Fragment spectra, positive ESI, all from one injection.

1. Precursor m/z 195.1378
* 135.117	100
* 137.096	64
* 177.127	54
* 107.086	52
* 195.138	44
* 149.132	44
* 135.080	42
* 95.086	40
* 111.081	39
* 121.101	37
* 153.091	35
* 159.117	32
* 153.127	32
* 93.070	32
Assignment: Composition C12H19O2+; not identified further. Observed at 366 s.
Annotated peaks: 93.070: C7H9+ | 95.086: C7H11+ | 107.086: C8H11+ | 111.081: C7H11O+ | 135.080: C9H11O+ | 149.132: C11H17+ | 153.091: C9H13O2+ | 153.127: C10H17O+ | 159.117: C12H15+ | 177.127: C12H17O+ | 195.138: C12H19O2+ (precursor)

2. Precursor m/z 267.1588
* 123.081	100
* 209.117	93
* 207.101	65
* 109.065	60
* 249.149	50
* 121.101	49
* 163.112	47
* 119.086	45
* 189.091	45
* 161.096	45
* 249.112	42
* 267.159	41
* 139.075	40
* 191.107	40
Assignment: Composition C15H23O4+; not identified further. Observed at 363 s.
Annotated peaks: 109.065: C7H9O+ | 119.086: C9H11+ | 139.075: C8H11O2+ | 161.096: C11H13O+ | 163.112: C11H15O+ | 189.091: C12H13O2+ | 191.107: C12H15O2+ | 207.101: C12H15O3+ | 209.117: C12H17O3+ | 249.149: C15H21O3+ | 267.159: C15H23O4+ (precursor)

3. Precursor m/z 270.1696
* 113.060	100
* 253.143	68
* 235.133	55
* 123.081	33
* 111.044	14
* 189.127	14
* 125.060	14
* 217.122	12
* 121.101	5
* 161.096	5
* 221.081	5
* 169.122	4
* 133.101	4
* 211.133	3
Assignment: Composition C14H24NO4+; not identified further. Observed at 363 s.
Annotated peaks: 111.044: C6H7O2+ | 113.060: C6H9O2+ | 125.060: C7H9O2+ | 161.096: C11H13O+ | 169.122: C10H17O2+ | 189.127: C13H17O+ | 217.122: C14H17O2+ | 235.133: C14H19O3+ | 253.143: C14H21O4+

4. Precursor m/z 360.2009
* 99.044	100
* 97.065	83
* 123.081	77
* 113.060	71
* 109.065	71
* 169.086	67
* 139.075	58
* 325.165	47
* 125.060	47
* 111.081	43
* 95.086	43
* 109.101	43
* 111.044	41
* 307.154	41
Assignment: Composition C17H30NO7+; not identified further. Observed at 365 s.
Annotated peaks: 95.086: C7H11+ | 97.065: C6H9O+ | 99.044: C5H7O2+ | 109.065: C7H9O+ | 109.101: C8H13+ | 111.044: C6H7O2+ | 111.081: C7H11O+ | 113.060: C6H9O2+ | 125.060: C7H9O2+ | 139.075: C8H11O2+ | 169.086: C9H13O3+ | 307.154: C17H23O5+ | 325.165: C17H25O6+

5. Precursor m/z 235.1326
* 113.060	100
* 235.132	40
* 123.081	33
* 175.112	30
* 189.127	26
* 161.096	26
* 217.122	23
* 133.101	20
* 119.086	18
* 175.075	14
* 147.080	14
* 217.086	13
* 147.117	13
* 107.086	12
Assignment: Composition C14H19O3+; not identified further. Possibly an in-source product of scan 3. Observed at 362 s.
Annotated peaks: 107.086: C8H11+ | 113.060: C6H9O2+ | 119.086: C9H11+ | 147.080: C10H11O+ | 147.117: C11H15+ | 161.096: C11H13O+ | 175.075: C11H11O2+ | 175.112: C12H15O+ | 189.127: C13H17O+ | 217.122: C14H17O2+ | 235.132: C14H19O3+ (precursor)

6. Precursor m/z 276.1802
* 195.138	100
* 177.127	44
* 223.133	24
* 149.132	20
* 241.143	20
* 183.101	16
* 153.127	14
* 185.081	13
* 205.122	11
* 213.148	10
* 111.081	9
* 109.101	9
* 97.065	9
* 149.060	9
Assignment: Likely formula C13H22O5 ([M+NH4]+, ion C13H26NO5+). Observed at 362 s.
Annotated peaks: 97.065: C6H9O+ | 109.101: C8H13+ | 111.081: C7H11O+ | 149.060: C9H9O2+ | 149.132: C11H17+ | 153.127: C10H17O+ | 177.127: C12H17O+ | 183.101: C10H15O3+ | 195.138: C12H19O2+ | 205.122: C13H17O2+ | 213.148: C12H21O3+ | 223.133: C13H19O3+ | 241.143: C13H21O4+

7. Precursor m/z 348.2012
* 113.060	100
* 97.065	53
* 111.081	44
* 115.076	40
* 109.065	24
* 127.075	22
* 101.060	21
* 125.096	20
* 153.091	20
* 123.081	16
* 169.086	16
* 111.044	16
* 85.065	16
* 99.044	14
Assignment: Ion formula probably C16H30NO7+. Observed at 366 s.
Annotated peaks: 85.065: C5H9O+ | 97.065: C6H9O+ | 99.044: C5H7O2+ | 101.060: C5H9O2+ | 109.065: C7H9O+ | 111.044: C6H7O2+ | 111.081: C7H11O+ | 113.060: C6H9O2+ | 115.076: C6H11O2+ | 127.075: C7H11O2+ | 153.091: C9H13O2+ | 169.086: C9H13O3+

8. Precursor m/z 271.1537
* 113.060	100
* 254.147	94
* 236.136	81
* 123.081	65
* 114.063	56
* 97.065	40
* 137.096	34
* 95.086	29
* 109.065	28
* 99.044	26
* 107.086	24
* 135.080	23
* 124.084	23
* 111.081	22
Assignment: Likely formula C14H22O5 ([M+H]+, ion C14H23O5+). Observed at 367 s.
Annotated peaks: 95.086: C7H11+ | 97.065: C6H9O+ | 99.044: C5H7O2+ | 107.086: C8H11+ | 109.065: C7H9O+ | 111.081: C7H11O+ | 113.060: C6H9O2+ | 135.080: C9H11O+

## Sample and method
Source given for the study: environmental samples
MS platform: Q Exactive
Preparation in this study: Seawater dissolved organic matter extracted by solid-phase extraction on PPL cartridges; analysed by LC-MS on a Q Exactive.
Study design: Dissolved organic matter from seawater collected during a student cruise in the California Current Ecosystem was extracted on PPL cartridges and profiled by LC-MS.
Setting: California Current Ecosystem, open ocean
Extract: solid-phase extraction, PPL cartridge
Material: seawater dissolved organic matter
Title: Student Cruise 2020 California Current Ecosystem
